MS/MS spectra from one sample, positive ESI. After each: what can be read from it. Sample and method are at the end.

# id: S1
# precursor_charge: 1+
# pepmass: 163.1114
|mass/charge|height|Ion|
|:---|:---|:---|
|77.040|19.8|C6H5+|
|79.056|6.3|C6H7+|
|91.055|2.1||
|107.050|100.0|C7H7O+|
|135.081|29.6|C9H11O+|
|163.112|47.0|C11H15O+ precursor|
$$$$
The ion is C11H15O+. Confidence 0.91. Retention time: 0.6 min.

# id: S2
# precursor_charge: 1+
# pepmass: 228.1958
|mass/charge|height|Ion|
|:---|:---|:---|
|55.057|17.0||
|67.057|31.9||
|79.057|8.7||
|81.071|29.5|C6H9+|
|83.089|13.4||
|95.086|49.5|C7H11+|
|97.100|11.9|C7H13+|
|109.103|22.2|C8H13+|
|111.080|7.2|C7H11O+|
|123.077|7.6||
|133.100|13.2||
|147.117|11.0|C11H15+|
|149.130|6.5||
|175.149|68.8|C13H19+|
|193.159|48.1|C13H21O+|
|210.185|9.7|C13H24NO+|
|211.169|36.7|C13H23O2+|
|228.196|100.0|C13H26NO2+ precursor|
$$$$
The ion is C13H26NO2+. Likely class: Fatty Acyls. Confidence 1.00. Retention time: 0.6 min.

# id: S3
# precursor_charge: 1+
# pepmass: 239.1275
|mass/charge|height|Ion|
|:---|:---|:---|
|77.040|14.5|C6H5+|
|95.087|9.1||
|105.034|51.9|C7H5O+|
|116.967|15.1||
|117.090|12.9|C6H13O2+|
|119.091|5.8||
|133.103|6.1||
|149.065|9.7||
|163.075|100.0|C10H11O2+|
|163.095|14.4||
|178.081|7.1||
|194.188|9.0||
|197.040|7.4||
|203.183|7.6||
|221.118|15.8|C13H17O3+|
|221.163|17.7||
|222.186|24.1||
|239.126|15.8||
$$$$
Likely formula C13H18O4 ([M+H]+, ion C13H19O4+). Likely class: Benzene and substituted derivatives. Confidence 0.98. Retention time: 0.6 min.
Chance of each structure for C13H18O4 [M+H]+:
- 1-(2-hydroxypropoxy)propan-2-yl benzoate, CC(O)COCC(C)OC(=O)c1ccccc1 (39%)
- 1-(1-hydroxypropan-2-yloxy)propan-2-yl benzoate, CC(CO)OCC(C)OC(=O)c1ccccc1 (12%)
- 2-(2-hydroxypropoxy)propyl benzoate, CC(O)COC(C)COC(=O)c1ccccc1 (3%)
- something else (46%)

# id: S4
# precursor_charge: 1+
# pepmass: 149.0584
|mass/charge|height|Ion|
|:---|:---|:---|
|50.018|2.4||
|51.026|7.8||
|53.041|2.6||
|65.041|2.6||
|77.040|56.2|C6H5+|
|93.035|1.5||
|105.034|62.5|C7H5O+|
|121.029|2.3||
|149.060|100.0|C9H9O2+ precursor|
$$$$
The ion is C9H9O2+. Confidence 1.00. Retention time: 0.7 min.
Chance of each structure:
- 2-Hydroxyethyl benzoate, O=C(OCCO)c1ccccc1 as [M+H-H2O]+ (39%)
- 2-phenyl-1,3-dioxolan-2-ol, OC1(c2ccccc2)OCCO1 as [M+H-H2O]+ (6%)
- Vinyl benzoate, C=COC(=O)c1ccccc1 as [M+H]+ (6%)
- Cinnamic acid, O=C(O)C=Cc1ccccc1 as [M+H]+ (4%)
- something else (45%)

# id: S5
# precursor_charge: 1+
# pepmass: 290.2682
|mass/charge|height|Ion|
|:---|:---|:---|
|55.057|2.9||
|57.072|3.3||
|69.071|4.4||
|71.087|2.9||
|83.086|3.2||
|121.102|4.7|C9H13+|
|135.117|6.7|C10H15+|
|139.112|3.4||
|149.132|6.5|C11H17+|
|163.146|4.1||
|167.142|3.7||
|181.155|3.7||
|219.210|27.8|C16H27+|
|237.221|39.4|C16H29O+|
|242.248|4.3|C15H32NO+|
|255.233|100.0|C16H31O2+|
|273.239|6.4||
|290.269|20.5|C16H36NO3+ precursor|
$$$$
Likely formula C16H32O3 ([M+NH4]+, ion C16H36NO3+). Confidence 0.97. Retention time: 0.8 min.
Chance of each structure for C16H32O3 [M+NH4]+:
- 16-hydroxypalmitic acid, O=C(O)CCCCCCCCCCCCCCCO (15%)
- Hexadecanoic acid, 8-hydroxy-, (S)-, CCCCCCCCC(O)CCCCCCC(=O)O (3%)
- something else (82%)

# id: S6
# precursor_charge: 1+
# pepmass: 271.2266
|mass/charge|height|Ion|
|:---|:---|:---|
|57.072|12.2||
|67.056|11.6||
|69.070|5.5|C5H9+|
|81.070|16.1|C6H9+|
|95.086|18.0|C7H11+|
|97.102|8.0|C7H13+|
|109.103|12.3||
|119.087|5.6||
|121.099|10.7||
|127.112|9.0|C8H15O+|
|133.105|6.5||
|137.133|8.9|C10H17+|
|147.113|7.5||
|207.209|26.3||
|214.151|6.4||
|217.193|32.3||
|235.206|50.3|C16H27O+|
|253.216|100.0|C16H29O2+|
$$$$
Likely formula C16H30O3 ([M+H]+, ion C16H31O3+). Confidence 0.93. Retention time: 0.8 min.
Chance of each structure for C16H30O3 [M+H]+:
- 8-Oxohexadecanoic acid, CCCCCCCCC(=O)CCCCCCC(=O)O (8%)
- 4-keto palmitic acid, CCCCCCCCCCCCC(=O)CCC(=O)O (5%)
- 9-Oxohexadecanoic acid, CCCCCCCC(=O)CCCCCCCC(=O)O (3%)
- something else (84%)

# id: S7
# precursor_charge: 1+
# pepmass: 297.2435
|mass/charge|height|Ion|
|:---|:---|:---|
|67.056|8.4|C5H7+|
|69.072|6.8||
|81.071|7.9|C6H9+|
|93.070|5.8|C7H9+|
|95.086|9.8|C7H11+|
|121.101|5.8|C9H13+|
|135.117|7.2|C10H15+|
|147.117|6.1|C11H15+|
|153.128|7.6|C10H17O+|
|169.124|8.3|C10H17O2+|
|169.159|10.2|C11H21O+|
|183.138|62.8|C11H19O2+|
|233.224|5.9||
|243.210|7.5|C18H27+|
|251.238|25.6|C17H31O+|
|261.221|12.9|C18H29O+|
|279.233|100.0|C18H31O2+|
|297.242|59.7|C18H33O3+ precursor|
$$$$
Likely formula C18H32O3 ([M+H]+, ion C18H33O3+). Confidence 0.82. Retention time: 0.9 min.

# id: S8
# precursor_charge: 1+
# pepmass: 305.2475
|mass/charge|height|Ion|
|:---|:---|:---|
|79.054|4.9|C6H7+|
|105.070|4.9|C8H9+|
|113.060|31.9|C6H9O2+|
|114.064|21.3||
|119.087|6.5|C9H11+|
|121.100|5.6|C9H13+|
|133.101|4.7|C10H13+|
|135.119|5.7||
|161.097|4.9|C11H13O+|
|171.118|5.3||
|177.163|4.0|C13H21+|
|221.149|4.2||
|252.239|6.1||
|270.251|8.9||
|287.239|10.8|C20H31O+|
|288.154|11.1||
|288.231|4.2||
|305.247|100.0|C20H33O2+ precursor|
$$$$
The ion is C20H33O2+. Confidence 1.00. Retention time: 0.9 min.

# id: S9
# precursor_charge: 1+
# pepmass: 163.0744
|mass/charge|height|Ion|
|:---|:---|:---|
|50.020|2.3||
|51.025|8.3||
|53.040|3.2||
|77.040|58.3|C6H5+|
|105.034|100.0|C7H5O+|
|107.048|4.5||
|163.076|71.9|C10H11O2+ precursor|
$$$$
The ion is C10H11O2+. Confidence 1.00. Retention time: 1.0 min.
Chance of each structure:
- Allyl benzoate, C=CCOC(=O)c1ccccc1 as [M+H]+ (32%)
- Benzoylacetone, CC(=O)CC(=O)c1ccccc1 as [M+H]+ (7%)
- cyclopropyl benzoate, O=C(OC1CC1)c1ccccc1 as [M+H]+ (4%)
- 3-hydroxypropyl benzoate, O=C(OCCCO)c1ccccc1 as [M+H-H2O]+ (3%)
- 2-hydroxypropyl benzoate, CC(O)COC(=O)c1ccccc1 as [M+H-H2O]+ (3%)
- something else (51%)

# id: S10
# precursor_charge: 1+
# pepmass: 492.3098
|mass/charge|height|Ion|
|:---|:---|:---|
|86.099|2.1||
|100.113|2.2||
|104.106|6.3|C5H14NO+|
|125.000|3.5||
|184.073|91.0|C5H15NO4P+|
|195.039|5.4||
|239.183|2.0||
|307.111|4.9||
|363.173|16.3||
|419.229|4.4||
|474.308|5.5||
|475.299|17.4||
|492.306|100.0|C24H47NO7P+ precursor|
$$$$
Lipid: LPC 16:2 (C24H46NO7P, [M+H]+). Double-bond position and branching are not determined. Retention time: 1.1 min.

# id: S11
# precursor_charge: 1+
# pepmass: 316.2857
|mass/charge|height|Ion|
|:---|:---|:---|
|57.072|4.0||
|60.047|6.2||
|67.055|4.1|C5H7+|
|81.071|5.8|C6H9+|
|95.086|8.3|C7H11+|
|97.101|4.8|C7H13+|
|109.101|5.4|C8H13+|
|123.116|4.9|C9H15+|
|155.144|8.4|C10H19O+|
|245.227|12.7|C18H29+|
|253.254|5.6|C17H33O+|
|263.238|20.0|C18H31O+|
|278.249|3.9||
|280.263|16.8|C18H34NO+|
|281.247|100.0|C18H33O2+|
|298.276|7.2|C18H36NO2+|
|299.257|49.6|C18H35O3+|
|316.283|17.6|C18H38NO3+ precursor|
$$$$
The ion is C18H38NO3+. Likely class: Fatty Acyls. Confidence 1.00. Retention time: 1.1 min.

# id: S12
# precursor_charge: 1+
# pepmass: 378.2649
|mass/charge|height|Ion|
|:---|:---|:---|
|55.058|3.9||
|83.086|10.5|C6H11+|
|100.113|100.0|C6H14N+|
|129.019|3.1||
|149.024|3.4||
|185.080|2.9||
|201.045|3.1||
|256.966|9.5||
|257.968|9.6||
|263.199|2.3||
|275.982|2.8||
|279.094|27.7||
|298.265|3.7||
|318.003|2.1||
|361.166|3.6||
|361.272|3.4||
|378.264|36.4|C22H36NO4+ precursor|
$$$$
Likely formula C22H35NO4 ([M+H]+, ion C22H36NO4+). Likely class: Benzene and substituted derivatives. Confidence 0.92. Retention time: 1.2 min.

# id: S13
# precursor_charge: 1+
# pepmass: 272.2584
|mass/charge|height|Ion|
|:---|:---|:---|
|55.058|2.8||
|67.057|2.5||
|81.071|2.1|C6H9+|
|224.239|11.7|C15H30N+|
|236.237|8.8|C16H30N+|
|254.249|100.0|C16H32NO+|
|255.236|2.3||
|272.260|14.7|C16H34NO2+ precursor|
$$$$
Level 3: related to the [M+H]+ ion of 1-(hydroxyamino)pentadecan-2-ol, CCCCCCCCCCCCCC(O)CNO, with +C (+12.0000 Da). Likely C16H33NO2, observed as [M+H]+. The formula is firmer than the structure. Retention time: 1.2 min.

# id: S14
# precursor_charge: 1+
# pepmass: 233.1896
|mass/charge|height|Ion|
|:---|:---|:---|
|77.040|5.8|C6H5+|
|91.056|2.8||
|103.052|2.9||
|107.050|100.0|C7H7O+|
|121.065|16.0|C8H9O+|
|135.081|86.8|C9H11O+|
|146.873|2.2||
|149.096|8.8|C10H13O+|
|163.112|80.3|C11H15O+|
|177.129|9.0|C12H17O+|
|233.191|34.2|C16H25O+ precursor|
$$$$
The ion is C16H25O+. Confidence 1.00. Retention time: 1.3 min.

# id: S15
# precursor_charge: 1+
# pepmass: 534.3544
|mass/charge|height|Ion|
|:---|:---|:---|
|86.096|2.9||
|104.106|5.8||
|125.000|3.4|C2H6O4P+|
|162.957|1.5||
|184.073|75.0|C5H15NO4P+|
|475.223|22.4||
|516.340|4.3||
|534.353|100.0|C27H53NO7P+ precursor|
$$$$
lysophosphatidylcholine; LPC 19:2; C27H52NO7P; [M+H]+. Retention time: 1.6 min.

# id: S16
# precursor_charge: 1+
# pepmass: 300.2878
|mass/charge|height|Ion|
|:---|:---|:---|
|55.057|2.2||
|60.046|6.2||
|67.055|2.7|C5H7+|
|79.056|2.3|C6H7+|
|93.070|2.2||
|95.085|2.0||
|121.101|3.3|C9H13+|
|135.117|2.2||
|149.136|2.3||
|247.246|2.7||
|252.269|4.2|C17H34N+|
|259.067|7.8||
|264.269|9.1|C18H34N+|
|265.250|3.2||
|282.279|57.3|C18H36NO+|
|283.180|6.3||
|283.264|6.9|C18H35O2+|
|300.290|100.0|C18H38NO2+ precursor|
$$$$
Ion formula probably C18H38NO2+. Confidence 0.84. Retention time: 1.7 min.

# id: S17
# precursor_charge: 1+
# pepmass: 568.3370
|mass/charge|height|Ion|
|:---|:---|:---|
|86.097|2.1||
|146.982|15.5|C2H5NaO4P+|
|363.291|9.3||
|385.273|11.9||
|509.265|71.8|C25H43NaO7P+|
|566.519|1.7||
|568.338|100.0|C28H52NNaO7P+ precursor|
$$$$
Lipid LPC 20:3 (C28H52NO7P, [M+Na]+); chains and positions are not fixed. Confidence 0.93. Retention time: 1.7 min.

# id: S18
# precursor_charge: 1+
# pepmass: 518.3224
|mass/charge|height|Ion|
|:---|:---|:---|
|104.108|13.0|C5H14NO+|
|146.982|6.4|C2H5NaO4P+|
|313.274|10.0|C19H37O3+|
|415.223|2.0||
|459.248|97.0|C21H41NaO7P+|
|518.323|100.0|C24H50NNaO7P+ precursor|
$$$$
[M+Na]+ of LPC 16:0, C24H50NO7P; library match, given at the level the spectrum supports. Class: lysophosphatidylcholine. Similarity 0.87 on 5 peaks. Retention time: 1.7 min.

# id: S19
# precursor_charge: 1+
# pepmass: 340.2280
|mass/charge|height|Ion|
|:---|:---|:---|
|67.058|5.4||
|79.055|5.3|C6H7+|
|81.071|24.8|C6H9+|
|93.076|5.8||
|95.086|10.5|C7H11+|
|107.087|4.4|C8H11+|
|121.102|12.0|C9H13+|
|135.117|6.1|C10H15+|
|136.042|28.8|C4H10NO2S+|
|137.133|9.1|C10H17+|
|149.136|11.3||
|205.199|5.4||
|280.351|4.8||
|281.246|100.0|C18H33O2+|
|281.272|6.2||
|305.245|7.9||
|323.207|6.4|C19H31O2S+|
|340.231|60.1|C19H34NO2S+ precursor|
$$$$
Likely formula C19H33NO2S ([M+H]+, ion C19H34NO2S+). Likely class: Prenol lipids. Confidence 0.95. Retention time: 1.9 min.
Chance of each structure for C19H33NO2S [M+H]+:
- S-[(2E,6E)-farnesyl]-cysteine methyl ester, COC(=O)C(N)CSCC=C(C)CCC=C(C)CCC=C(C)C (48%)
- COC(=O)C(CS)NCC=C(C)CCC=C(C)CCC=C(C)C (14%)
- something else (38%)

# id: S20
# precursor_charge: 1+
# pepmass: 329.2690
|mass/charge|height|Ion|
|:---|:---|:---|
|67.056|4.8||
|69.071|5.6|C5H9+|
|81.072|6.4||
|83.087|6.8|C6H11+|
|93.071|7.1|C7H9+|
|95.087|6.7|C7H11+|
|121.101|18.6|C9H13+|
|123.118|5.5|C9H15+|
|135.117|17.8|C10H15+|
|137.132|5.0|C10H17+|
|149.132|10.5|C11H17+|
|163.150|5.3|C12H19+|
|219.211|44.2|C16H27+|
|237.222|52.9|C16H29O+|
|255.234|14.9|C16H31O2+|
|311.257|40.0|C19H35O3+|
|312.262|5.7||
|329.269|100.0|C19H37O4+ precursor|
$$$$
The ion is C19H37O4+. Likely class: Glycerolipids. Confidence 1.00. Retention time: 2.2 min.

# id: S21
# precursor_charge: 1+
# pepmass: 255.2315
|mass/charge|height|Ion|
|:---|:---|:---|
|55.057|29.7||
|57.072|21.7||
|69.071|23.9|C5H9+|
|81.071|15.2|C6H9+|
|83.086|15.9|C6H11+|
|95.087|14.4|C7H11+|
|97.102|14.6|C7H13+|
|116.970|28.5||
|121.102|22.7|C9H13+|
|135.118|38.9|C10H15+|
|139.113|21.2|C9H15O+|
|149.132|28.9||
|153.128|15.2|C10H17O+|
|163.149|15.9||
|195.035|29.7||
|219.211|69.3|C16H27+|
|237.222|100.0|C16H29O+|
|255.231|77.4|C16H31O2+ precursor|
$$$$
The ion is C16H31O2+. Confidence 1.00. Retention time: 2.2 min.

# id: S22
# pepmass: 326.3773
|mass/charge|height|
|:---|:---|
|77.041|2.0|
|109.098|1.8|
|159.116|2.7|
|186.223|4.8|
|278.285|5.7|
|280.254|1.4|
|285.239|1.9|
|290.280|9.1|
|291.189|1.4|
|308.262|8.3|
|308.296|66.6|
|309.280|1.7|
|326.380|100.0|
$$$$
Not annotated. Retention time: 2.2 min.

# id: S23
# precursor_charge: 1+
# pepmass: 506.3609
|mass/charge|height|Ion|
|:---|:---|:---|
|86.098|1.1||
|100.113|0.9||
|104.108|2.7|C5H14NO+|
|125.000|2.6|C2H6O4P+|
|166.062|1.3|C5H13NO3P+|
|181.024|1.8||
|184.072|2.5|C5H15NO4P+|
|240.095|2.2||
|334.306|1.3||
|347.293|1.0|C23H39O2+|
|365.305|24.4|C23H41O3+|
|377.099|1.1||
|433.165|2.4||
|448.362|1.0||
|465.342|1.6||
|488.310|7.6||
|489.199|2.4||
|506.358|100.0|C26H53NO6P+ precursor|
$$$$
Likely formula C26H52NO6P ([M+H]+, ion C26H53NO6P+). Likely class: Glycerophospholipids. Confidence 0.90. Retention time: 2.3 min.

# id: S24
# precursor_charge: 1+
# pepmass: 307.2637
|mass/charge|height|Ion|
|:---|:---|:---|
|67.055|10.9|C5H7+|
|81.070|14.1|C6H9+|
|93.073|12.3||
|95.085|18.7|C7H11+|
|107.086|4.4|C8H11+|
|109.099|6.0||
|113.061|9.4|C6H9O2+|
|121.100|5.9||
|135.114|4.6||
|149.094|5.2||
|173.134|4.7||
|181.123|5.8|C11H17O2+|
|209.154|5.2|C13H21O2+|
|247.241|6.8|C18H31+|
|271.237|7.1||
|289.255|13.9|C20H33O+|
|290.122|11.0||
|307.265|100.0|C20H35O2+ precursor|
$$$$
The ion is C20H35O2+. Confidence 1.00. Retention time: 2.4 min.

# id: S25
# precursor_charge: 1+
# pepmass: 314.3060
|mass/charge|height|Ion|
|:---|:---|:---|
|266.284|12.6|C18H36N+|
|278.283|10.8|C19H36N+|
|296.296|100.0|C19H38NO+|
|314.307|18.4|C19H40NO2+ precursor|
$$$$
Likely formula C19H39NO2 ([M+H]+, ion C19H40NO2+). Confidence 0.98. Retention time: 2.5 min.

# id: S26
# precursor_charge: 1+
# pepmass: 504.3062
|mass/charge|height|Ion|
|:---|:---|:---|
|195.003|3.6|C3H9NaO6P+|
|341.307|20.0|C21H41O3+|
|381.301|3.7||
|443.256|24.2|C21H41NaO6P+|
|461.266|100.0|C21H43NaO7P+|
|504.308|95.8|C23H48NNaO7P+ precursor|
$$$$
Lipid LPE 18:0 (C23H48NO7P, [M+Na]+), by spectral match. Compound class: lysophosphatidylethanolamine. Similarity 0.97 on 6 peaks. Retention time: 2.6 min.

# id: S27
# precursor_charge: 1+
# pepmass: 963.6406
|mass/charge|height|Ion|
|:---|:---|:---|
|341.305|15.0|C21H41O3+|
|421.275|1.8||
|464.314|12.3||
|482.326|74.5||
|963.642|100.0|C46H97N2O14P2+ precursor|
$$$$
The ion is C46H97N2O14P2+. Likely class: Glycerophospholipids. Confidence 0.95. Retention time: 2.6 min.

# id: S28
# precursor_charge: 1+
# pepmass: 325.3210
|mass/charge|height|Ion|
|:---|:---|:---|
|81.071|1.4||
|116.970|1.6||
|195.036|1.6||
|240.276|2.1||
|250.250|1.4||
|252.270|6.0|C17H34N+|
|254.285|9.5|C17H36N+|
|264.267|5.5||
|266.284|1.8||
|278.286|6.7|C19H36N+|
|279.270|2.0||
|282.276|15.5||
|290.297|1.7||
|295.311|66.3|C19H39N2+|
|308.296|14.4|C20H38NO+|
|325.321|100.0|C20H41N2O+ precursor|
$$$$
The ion is C20H41N2O+. Confidence 0.99. Retention time: 2.7 min.

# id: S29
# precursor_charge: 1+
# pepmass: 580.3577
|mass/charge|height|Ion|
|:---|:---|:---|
|184.073|9.0|C5H15NO4P+|
|395.310|2.7||
|395.343|4.1||
|439.343|100.0|C26H47O5+|
|459.216|2.9||
|484.283|3.0||
|520.198|3.1||
|537.281|7.9||
|562.348|10.1|C28H53NO8P+|
|562.373|6.0||
|562.647|2.4||
|580.362|88.6|C28H55NO9P+ precursor|
$$$$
The ion is C28H55NO9P+. Likely class: Glycerophospholipids. Confidence 0.99. Retention time: 2.9 min.

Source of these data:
Organism or sample type: Homo sapiens
Sample metadata: material: cultured liver cells; strain: HepG2; method: positive mode QTOF
Study: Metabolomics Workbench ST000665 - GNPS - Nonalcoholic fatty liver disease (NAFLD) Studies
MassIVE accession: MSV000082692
